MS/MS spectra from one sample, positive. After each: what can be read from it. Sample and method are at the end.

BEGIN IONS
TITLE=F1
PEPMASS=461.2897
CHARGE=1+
283.1689 999 C19H23O2+ loss of C8H18O4
301.1793 660 C19H25O3+ loss of C8H16O3
443.2788 437 C27H39O5+ loss of H2O
265.1583 435
425.2679 120 C27H37O4+ loss of 2 H2O
461.2881 95 precursor
267.1750 85 C19H23O+ loss of C8H18O5
141.0910 83 C8H13O2+
407.2555 71
123.0804 66 C8H11O+
271.1691 52 C18H23O2+ loss of C9H18O4
285.1837 52
END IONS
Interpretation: The ion is C27H41O6+. Estimated probability 0.97. Retention 8.4 min.

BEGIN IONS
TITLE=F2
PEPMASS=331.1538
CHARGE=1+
151.0752 999 C9H11O2+ loss of C10H12O3
287.1272 780 C17H19O4+ loss of C2H4O
331.1533 542 precursor
313.1430 484 C19H21O4+ loss of H2O
189.0908 397 C12H13O2+ loss of C7H10O3
255.1010 334 C16H15O3+ loss of C3H8O2
137.0596 309 C8H9O2+ loss of C11H14O3
285.1118 260 C17H17O4+ loss of C2H6O
227.1069 193 C15H15O2+ loss of C4H8O3
163.0753 179 C10H11O2+ loss of C9H12O3
253.1222 128 C17H17O2+ loss of C2H6O3
149.0596 107 C9H9O2+ loss of C10H14O3
281.1159 87
157.0646 63 C11H9O+ loss of C8H14O4
207.1014 59 C12H15O3+ loss of C7H8O2
253.0855 55 C16H13O3+ loss of C3H10O2
223.0749 50
175.0754 48 C11H11O2+ loss of C8H12O3
161.0589 41 C10H9O2+ loss of C9H14O3
107.0494 41 C7H7O+
267.1018 40 C17H15O3+ loss of C2H8O2
END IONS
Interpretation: The ion is C19H23O5+. Estimated probability 1.00. Retention 8.4 min.
Candidates for C19H22O5 [M+H]+, with the chance of each: Tetrahydrosappanone A Trimethyl Ether, COc1ccc2c(c1)OCC(Cc1ccc(OC)c(OC)c1)C2O, p=0.08; COc1cc(C2Cc3cc(CCCO)cc(OC)c3O2)ccc1O (in silico), p=0.07; Fragransol B, COc1cc(C2Oc3c(OC)cc(CCO)cc3C2C)ccc1O, p=0.04; something else, p=0.81

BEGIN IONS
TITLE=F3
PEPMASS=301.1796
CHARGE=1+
301.1794 999 precursor
265.1584 356 C19H21O+ loss of 2 H2O
283.1690 344 C19H23O2+ loss of H2O
215.1427 96 C15H19O+ loss of C4H6O2
171.0800 58 C12H11O+ loss of C7H14O2
247.1492 25
197.1323 24 C15H17+ loss of C4H8O3
147.1162 24 C11H15+ loss of C8H10O3
185.1324 21 C14H17+ loss of C5H8O3
255.1742 21 C18H23O+ loss of CH2O2
198.1402 21
187.1115 17 C13H15O+ loss of C6H10O2
183.0800 14 C13H11O+ loss of C6H14O2
END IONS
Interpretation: The ion is C19H25O3+. Estimated probability 0.99. May be an in-source fragment of F1. Retention 8.4 min.

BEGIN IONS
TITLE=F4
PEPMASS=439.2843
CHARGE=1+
439.2840 999 precursor
421.2735 393 C28H37O3+ loss of H2O
267.1740 338 C19H23O+ loss of C9H16O3
403.2628 153 C28H35O2+ loss of 2 H2O
363.2315 104 C25H31O2+ loss of C3H8O2
175.1117 103 C12H15O+
409.2741 80 C27H37O3+ loss of CH2O
227.1426 73 C16H19O+
265.1582 67 C19H21O+ loss of C9H18O3
345.2203 55 C25H29O+ loss of C3H10O3
385.2492 55
123.0808 52 C8H11O+
351.2310 46 C24H31O2+ loss of C4H8O2
147.1166 45 C11H15+
279.1748 44 C20H23O+ loss of C8H16O3
213.1275 43 C15H17O+
133.1012 41 C10H13+
137.0962 40 C9H13O+
295.1685 40 C20H23O2+ loss of C8H16O2
293.1901 39 C21H25O+ loss of C7H14O3
173.0963 38 C12H13O+
285.1848 36 C19H25O2+ loss of C9H14O2
381.2426 35 C25H33O3+ loss of C3H6O
391.2618 34
125.0959 33 C8H13O+
333.2206 32 C24H29O+ loss of C4H10O3
109.1012 32 C8H13+
225.1272 31 C16H17O+
335.2373 30 C24H31O+ loss of C4H8O3
375.2690 30 C27H35O+ loss of CH2O2 + H2O
199.1120 30 C14H15O+
305.1906 30 C22H25O+ loss of C6H14O3
119.0856 29 C9H11+
297.1854 28 C20H25O2+ loss of C8H14O2
109.0648 27 C7H9O+
177.1276 27 C12H17O+
END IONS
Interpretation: The ion is C28H39O4+. Estimated probability 0.98. Retention 8.5 min.

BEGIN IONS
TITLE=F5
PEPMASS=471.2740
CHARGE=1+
281.1532 999 C19H21O2+ loss of C9H18O4
471.2744 190 precursor
397.2365 122 C25H33O4+ loss of C3H6O2
453.2633 82 C28H37O5+ loss of H2O
311.1997 81 C21H27O2+ loss of C7H12O4
283.1688 61 C19H23O2+ loss of C9H16O4
435.2538 58 C28H35O4+ loss of 2 H2O
253.1583 52 C18H21O+
END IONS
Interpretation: The ion is C28H39O6+. Class: Steroids and steroid derivatives. Estimated probability 1.00. Retention 8.5 min.

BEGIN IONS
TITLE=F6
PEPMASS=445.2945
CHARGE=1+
267.1739 999 C19H23O+ loss of C8H18O4
285.1844 614 C19H25O2+ loss of C8H16O3
239.1791 504 C18H23+
445.2943 290 precursor
141.0910 60 C8H13O2+
67.9263 54
381.2775 41
427.2821 40
END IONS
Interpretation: The ion is C27H41O5+. Class: Steroids and steroid derivatives. Estimated probability 0.99. Retention 8.5 min.

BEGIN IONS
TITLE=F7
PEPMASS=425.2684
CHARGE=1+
265.1583 999 C19H21O+ loss of C8H16O3
171.0802 432 C12H11O+
197.0958 343 C14H13O+
407.2566 220
425.2651 192 precursor
267.1740 162 C19H23O+ loss of C8H14O3
223.1112 116 C16H15O+
67.9392 81
389.2468 76 C27H33O2+ loss of 2 H2O
141.0907 65 C8H13O2+
283.1682 62
147.0804 56 C10H11O+
139.1115 50 C9H15O+
113.0597 48 C6H9O2+
251.1421 48 C18H19O+ loss of C9H18O3
291.1742 48 C21H23O+ loss of C6H14O3
263.1426 42 C19H19O+ loss of C8H18O3
END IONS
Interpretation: The ion is C27H37O4+. Class: Steroids and steroid derivatives. Estimated probability 1.00. Retention 8.5 min.

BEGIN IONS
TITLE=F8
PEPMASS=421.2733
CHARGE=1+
421.2745 999 precursor
267.1735 217 C19H23O+ loss of C9H14O2
403.2644 203 C28H35O2+ loss of H2O
175.1116 143 C12H15O+
265.1590 119 C19H21O+ loss of C9H16O2
391.2650 89
177.1275 80 C12H17O+
127.0751 75 C7H11O2+
133.1012 71 C10H13+
239.1787 68 C18H23+ loss of C10H14O3
319.2050 68 C23H27O+ loss of C5H10O2
393.2760 66
363.2325 64 C25H31O2+ loss of C3H6O
145.1012 61 C11H13+
125.0963 59 C8H13O+
199.1484 58 C15H19+
345.2213 54 C25H29O+ loss of C3H8O2
197.1327 53 C15H17+
375.2686 50 C27H35O+ loss of CH2O2
333.2218 42 C24H29O+ loss of C4H8O2
227.1435 42 C16H19O+ loss of C12H18O2
317.2274 41
153.0913 38 C9H13O2+
147.1173 37 C11H15+
361.2543 37
123.0803 36 C8H11O+
307.2064 35 C22H27O+ loss of C6H10O2
121.1012 35
59.0497 35 C3H7O+
171.1174 34 C13H15+
173.0961 33 C12H13O+
213.1266 33 C15H17O+
95.0860 32 C7H11+
195.1174 32 C15H15+
199.1113 31 C14H15O+
67.9348 31
END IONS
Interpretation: The ion is C28H37O3+. Estimated probability 0.94. Co-elutes with F4, which gives this ion as a fragment: possibly formed in the source. Retention 8.5 min.

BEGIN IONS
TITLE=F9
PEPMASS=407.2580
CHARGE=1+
407.2571 999 precursor
197.0958 804 C14H13O+
223.1115 260 C16H15O+ loss of C11H20O2
389.2465 198 C27H33O2+ loss of H2O
265.1585 169 C19H21O+ loss of C8H14O2
171.0806 158 C12H11O+
251.1425 133 C18H19O+ loss of C9H16O2
371.2366 82 C27H31O+ loss of 2 H2O
291.1739 81 C21H23O+ loss of C6H12O2
319.2031 73
211.1117 73 C15H15O+ loss of C12H20O2
147.0801 67 C10H11O+
263.1428 67 C19H19O+ loss of C8H16O2
249.1274 64 C18H17O+ loss of C9H18O2
123.0803 63 C8H11O+
317.1888 62
349.2147 57
99.0806 51 C6H11O+
237.1270 48 C17H17O+ loss of C10H18O2
109.1013 46 C8H13+
125.0960 43 C8H13O+
151.1116 42 C10H15O+
121.1011 42
277.1572 41
141.0907 40 C8H13O2+
139.1115 38 C9H15O+
305.1897 37 C22H25O+ loss of C5H10O2
221.0964 37 C16H13O+ loss of C11H22O2
END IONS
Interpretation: The ion is C27H35O3+. Estimated probability 0.98. Co-elutes with F7, which gives this ion as a fragment: possibly formed in the source. Retention 8.5 min.

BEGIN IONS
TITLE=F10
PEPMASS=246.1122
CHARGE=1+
228.1017 999 C14H14NO2+ loss of H2O
246.1123 799 precursor
117.0700 650 C9H9+ loss of C5H7NO3
112.0394 565 C5H6NO2+ loss of C9H10O
91.0546 316 C7H7+ loss of C7H9NO3
95.0131 307 C5H3O2+ loss of C9H13NO
124.0390 106 C6H6NO2+ loss of C8H10O
134.0963 86 C9H12N+ loss of C5H4O3
END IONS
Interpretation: The ion is C14H16NO3+. Estimated probability 1.00. Retention 8.6 min.

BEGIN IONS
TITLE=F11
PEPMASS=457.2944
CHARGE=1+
267.1739 999 C19H23O+ loss of C9H18O4
383.2570 231 C25H35O3+ loss of C3H6O2
265.1585 209 C19H21O+ loss of C9H20O4
439.2875 130
285.1844 128 C19H25O2+ loss of C9H16O3
267.1396 86
239.1800 82 C18H23+
421.2722 75
325.2152 54 C22H29O2+ loss of C6H12O3
339.2321 51 C23H31O2+ loss of C5H10O3
123.0806 47 C8H11O+
269.1889 45
END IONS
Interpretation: The ion is C28H41O5+. Class: Steroids and steroid derivatives. Estimated probability 1.00. Retention 8.7 min.

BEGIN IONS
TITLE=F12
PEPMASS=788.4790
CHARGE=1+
311.2363 999 C22H31O+
329.2470 929 C22H33O2+
287.2003 680 C19H27O2+
429.3356 559 C28H45O3+
113.0962 526 C7H13O+
411.3253 454 C28H43O2+
83.0859 453 C6H11+
347.2573 365 C22H35O3+
85.0287 324 C4H5O2+
325.1122 324 C12H21O10+
145.0492 321 C6H9O4+
111.0805 299 C7H11O+
393.3158 263 C28H41O+
293.2253 243
141.1271 226 C9H17O+
253.1940 219
491.2985 202
163.0601 193 C6H11O5+
123.1170 178 C9H15+
251.1795 176 C19H23+
271.2054 164 C19H27O+
283.2419 155 C21H31+
375.3037 141 C28H39+
95.0858 136 C7H11+
269.1900 118 C19H25O+
345.2423 114 C22H33O3+
55.0549 87 C4H7+
573.3777 81
127.0391 79 C6H7O3+
281.2257 76 C21H29+
299.2363 67 C21H31O+
301.2517 64 C21H33O+
309.2198 57
327.2319 56 C22H31O2+
449.2505 54
429.2814 54
END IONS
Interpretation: Likely formula C40H66O14 ([M+NH4]+, ion C40H70NO14+). Estimated probability 0.99. Retention 8.8 min.

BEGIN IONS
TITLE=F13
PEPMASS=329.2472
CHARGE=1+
311.2364 999 C22H31O+ loss of H2O
329.2470 946 precursor
293.2263 338 C22H29+ loss of 2 H2O
271.2057 270 C19H27O+ loss of C3H6O
253.1947 251 C19H25+ loss of C3H8O2
177.1273 169 C12H17O+ loss of C10H16O
159.1165 129 C12H15+ loss of C10H18O2
283.2418 121 C21H31+ loss of CH2O2
111.0806 86 C7H11O+
157.1014 86 C12H13+ loss of C10H20O2
185.1321 83 C14H17+ loss of C8H16O2
133.1013 75 C10H13+ loss of C12H20O2
81.0704 60 C6H9+
161.1323 60 C12H17+ loss of C10H16O2
109.1014 60 C8H13+
121.1009 56
301.2521 54 C21H33O+ loss of CO
107.0857 53 C8H11+
135.1167 50 C10H15+ loss of C12H18O2
147.1171 48 C11H15+ loss of C11H18O2
199.1482 46 C15H19+ loss of C7H14O2
95.0857 46 C7H11+
213.1639 46 C16H21+ loss of C6H12O2
183.1166 45 C14H15+ loss of C8H18O2
171.1164 44 C13H15+ loss of C9H18O2
251.1789 43 C19H23+ loss of C3H10O2
173.1323 42 C13H17+ loss of C9H16O2
197.1320 41 C15H17+ loss of C7H16O2
201.1638 40 C15H21+ loss of C7H12O2
187.1481 40 C14H19+ loss of C8H14O2
END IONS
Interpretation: The ion is C22H33O2+. Estimated probability 1.00. Co-elutes with F12, which gives this ion as a fragment: possibly formed in the source. Retention 8.8 min.

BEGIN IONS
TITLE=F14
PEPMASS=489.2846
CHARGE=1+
265.1583 999 C19H21O+
283.1688 472 C19H23O2+
171.0802 158 C12H11O+
175.1116 128 C12H15O+
453.2635 56 C28H37O5+ loss of 2 H2O
489.2851 53 precursor
241.1584 52 C17H21O+
267.1737 50 C19H23O+
471.2737 46 C28H39O6+ loss of H2O
END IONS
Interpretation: Ion formula probably C28H41O7+. Estimated probability 0.90. Retention 8.9 min.

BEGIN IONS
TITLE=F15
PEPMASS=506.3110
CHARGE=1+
265.1584 999 C19H21O+
283.1687 697 C19H23O2+
175.1112 199 C12H15O+
171.0799 143 C12H11O+
471.2730 124 C28H39O6+ loss of H2O + NH3
241.1576 105
489.2837 84 C28H41O7+ loss of NH3
453.2645 82 C28H37O5+ loss of 2 H2O + NH3
267.1745 78 C19H23O+
427.2477 56 C26H35O5+ loss of C2H9NO2
425.2665 51
239.1443 51
END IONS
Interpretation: The ion is C28H44NO7+. Class: Steroids and steroid derivatives. Estimated probability 1.00. Retention 8.9 min.

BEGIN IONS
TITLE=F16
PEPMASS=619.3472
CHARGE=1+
267.1737 999 C19H23O+
285.1845 753 C19H25O2+
239.1790 410 C18H23+
127.0390 106 C6H7O3+
457.2934 104 C28H41O5+ loss of C6H10O5
173.0446 79 C7H9O5+
439.2825 56
343.2253 49
191.0547 48 C7H11O6+
601.3339 41
END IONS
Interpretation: The ion is C34H51O10+. Class: Steroids and steroid derivatives. Estimated probability 1.00. Retention 8.9 min.

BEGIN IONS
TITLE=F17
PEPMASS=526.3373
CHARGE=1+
285.1845 999 C19H25O2+
526.3362 884 precursor
303.1951 845 C19H27O3+
267.1739 337 C19H23O+
491.2997 311 C28H43O7+ loss of H2O + NH3
445.2941 272 C27H41O5+ loss of CH7NO3
463.3055 157 C27H43O6+ loss of CH5NO2
269.1895 143 C19H25O+
509.3087 116
287.2004 104 C19H27O2+
473.2899 83 C28H41O6+ loss of 2 H2O + NH3
343.2271 57
427.2822 54
455.2781 49 C28H39O5+ loss of H9NO3
429.2995 43 C27H41O4+ loss of CH7NO4
END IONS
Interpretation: Ion formula probably C28H48NO8+. Estimated probability 0.88. Retention 8.9 min.

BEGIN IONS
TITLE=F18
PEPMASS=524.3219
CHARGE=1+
301.1794 999 C19H25O3+
283.1687 700 C19H23O2+
524.3212 551 precursor
489.2845 299 C28H41O7+ loss of H2O + NH3
443.2788 270 C27H39O5+ loss of CH7NO3
265.1583 256 C19H21O+
507.2952 207 C28H43O8+ loss of NH3
461.2890 200 C27H41O6+ loss of CH5NO2
267.1735 63 C19H23O+
427.2834 57 C27H39O4+ loss of CH7NO4
425.2690 53 C27H37O4+ loss of CH9NO4
471.2756 47 C28H39O6+ loss of 2 H2O + NH3
END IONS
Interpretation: Likely formula C28H42O8 ([M+NH4]+, ion C28H46NO8+). Class: Steroids and steroid derivatives. Estimated probability 0.99. Retention 8.9 min.

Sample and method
Organism or sample type: Solanum capsicoides
Acquired on: Q Exactive Plus
Preparation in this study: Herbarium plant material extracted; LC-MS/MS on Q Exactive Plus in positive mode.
Study design: Herbarium leaf specimens from 15 Solanum species were profiled by untargeted LC-MS/MS. The design is a survey of species chemistry, with no treatment groups.
Sample metadata: method: positive mode, Q Exactive Plus; material: herbarium plant specimen
Title: RFA Herbarium Solanum samples 2018
Repository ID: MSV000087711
